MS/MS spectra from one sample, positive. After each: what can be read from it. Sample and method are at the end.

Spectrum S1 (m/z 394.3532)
57.071:100 C4H9+;71.086:84 C5H11+;85.102:53 C6H13+;89.060:88;98.985:17;133.086:43;155.010:33;177.112:12;195.123:93 C8H19O5+ (loss of C13H29N);377.327:74 C21H45O5+ (loss of NH3)
ID: Likely formula C21H44O5 ([M+NH4]+, ion C21H48NO5+). Class: Organooxygen compounds. CE 27.5.
Candidates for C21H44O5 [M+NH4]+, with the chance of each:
0.30 2-[2-[2-(2-tridecoxyethoxy)ethoxy]ethoxy]ethanol, CCCCCCCCCCCCCOCCOCCOCCOCCO
0.05 2-[2-[2-[2-(11-methyldodecoxy)ethoxy]ethoxy]ethoxy]ethanol, CC(C)CCCCCCCCCCOCCOCCOCCOCCO
0.65 not listed

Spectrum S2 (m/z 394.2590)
95.086:3 C7H11+;122.097:3 C8H12N+;136.112:7 C9H14N+;142.086:3 C7H12NO2+;182.118:30 C10H16NO2+;183.121:2;348.217:3 C20H30NO4+ (loss of C2H6O);376.248:54 C22H34NO4+ (loss of H2O);377.251:6;394.258:100 precursor
ID: Ion formula C22H36NO5+; adduct and structure open. CE 27.5.

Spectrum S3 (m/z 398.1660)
69.034:31 C4H5O+;85.029:82 C4H5O2+;87.045:23 C4H7O2+;97.029:27 C5H5O2+;115.039:100 C5H7O3+;127.039:39 C6H7O3+;133.050:41 C5H9O4+;145.050:47 C6H9O4+;277.092:30 C11H17O8+ (loss of C4H11NO3);352.192:47
ID: Likely formula C15H24O11 ([M+NH4]+, ion C15H28NO11+). CE 27.5.

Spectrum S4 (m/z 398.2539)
69.034:2 C4H5O+;70.066:3 C4H8N+;71.050:7 C4H7O+;81.071:2 C6H9+;182.117:7 C10H16NO2+;262.180:3 C16H24NO2+ (loss of C5H12O4);294.171:3 C16H24NO4+ (loss of C5H12O2);336.216:4 C19H30NO4+ (loss of C2H6O2);380.245:4 C21H34NO5+ (loss of H2O);398.255:100 precursor
ID: Ion formula C21H36NO6+; adduct and structure open. CE 27.5.

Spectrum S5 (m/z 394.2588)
95.086:3 C7H11+;136.112:8 C9H14N+;162.128:3 C11H16N+;178.159:3 C12H20N+;180.174:7 C12H22N+;206.190:5 C14H24N+ (loss of C8H12O5);302.211:8 C19H28NO2+ (loss of C3H8O3);376.248:33 C22H34NO4+ (loss of H2O);377.251:4;394.259:100 precursor
ID: Ion formula C22H36NO5+; adduct and structure open. CE 27.5.

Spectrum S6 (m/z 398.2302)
57.071:19 C4H9+;62.061:23 C2H8NO+;71.086:9 C5H11+;85.102:6 C6H13+;95.086:9 C7H11+;109.102:5 C8H13+;226.217:9 C14H28NO+ (loss of C3H9O6P);257.211:100 C15H29O3+ (loss of C2H8NO4P);258.215:5;337.177:7 C15H30O6P+ (loss of C2H7NO)
ID: lysophosphatidylethanolamine; LPE 12:0; C17H36NO7P; [M+H]+. CE 27.5.

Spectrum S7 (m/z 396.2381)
110.097:5 C7H12N+;124.112:7 C8H14N+;166.123:6 C10H16NO+;168.138:6 C10H18NO+;194.154:12 C12H20NO+;280.191:4 C16H26NO3+ (loss of C5H8O3);290.175:19 C17H24NO3+ (loss of C4H10O3);364.211:9 C20H30NO5+ (loss of CH4O);378.228:29 C21H32NO5+ (loss of H2O);396.238:100 precursor
ID: Ion formula C21H34NO6+; adduct and structure open. CE 27.5.

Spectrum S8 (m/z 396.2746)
56.050:2 C3H6N+;93.071:2 C7H9+;95.086:3 C7H11+;136.112:4 C9H14N+;150.128:4 C10H16N+;164.143:2 C11H18N+;304.227:13 C19H30NO2+ (loss of C3H8O3);378.264:44 C22H36NO4+ (loss of H2O);379.267:4;396.274:100 precursor
ID: Likely formula C22H37NO5 ([M+H]+, ion C22H38NO5+). CE 27.5.

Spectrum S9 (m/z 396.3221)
69.071:25 C5H9+;70.066:18 C4H8N+;86.097:23 C5H12N+;100.113:85 C6H14N+;168.138:60 C10H18NO+;184.169:34 C11H22NO+;196.133:61 C11H18NO2+;210.149:19 C12H20NO2+ (loss of C10H22N2O);311.233:34 C17H31N2O3+ (loss of C5H11N);396.322:100 precursor
ID: Likely formula C22H41N3O3 ([M+H]+, ion C22H42N3O3+). CE 27.5.

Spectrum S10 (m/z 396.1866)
69.034:26 C4H5O+;81.034:14 C5H5O+;85.029:90 C4H5O2+;87.045:23 C4H7O2+;97.029:23 C5H5O2+;115.039:100 C5H7O3+;127.039:38 C6H7O3+;133.050:39 C5H9O4+;145.050:61 C6H9O4+;277.092:28 C11H17O8+ (loss of C5H13NO2)
ID: Likely formula C16H26O10 ([M+NH4]+, ion C16H30NO10+). CE 27.5.

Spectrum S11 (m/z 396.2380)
110.097:5 C7H12N+;124.112:6 C8H14N+;136.112:4 C9H14N+;166.123:6 C10H16NO+;168.138:5 C10H18NO+;194.154:11 C12H20NO+;290.175:16 C17H24NO3+ (loss of C4H10O3);364.211:10 C20H30NO5+ (loss of CH4O);378.227:26 C21H32NO5+ (loss of H2O);396.238:100 precursor
ID: Ion formula C21H34NO6+; adduct and structure open. CE 27.5.

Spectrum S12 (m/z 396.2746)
93.070:2 C7H9+;95.086:2 C7H11+;136.112:7 C9H14N+;150.128:3 C10H16N+;164.143:2 C11H18N+;304.227:12 C19H30NO2+ (loss of C3H8O3);360.252:3 C22H34NO3+ (loss of 2 H2O);378.264:37 C22H36NO4+ (loss of H2O);379.268:3;396.274:100 precursor
ID: Likely formula C22H37NO5 ([M+H]+, ion C22H38NO5+). CE 27.5.

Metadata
Species named by the depositors: Stemona japonica
MS platform: Q Exactive
Project: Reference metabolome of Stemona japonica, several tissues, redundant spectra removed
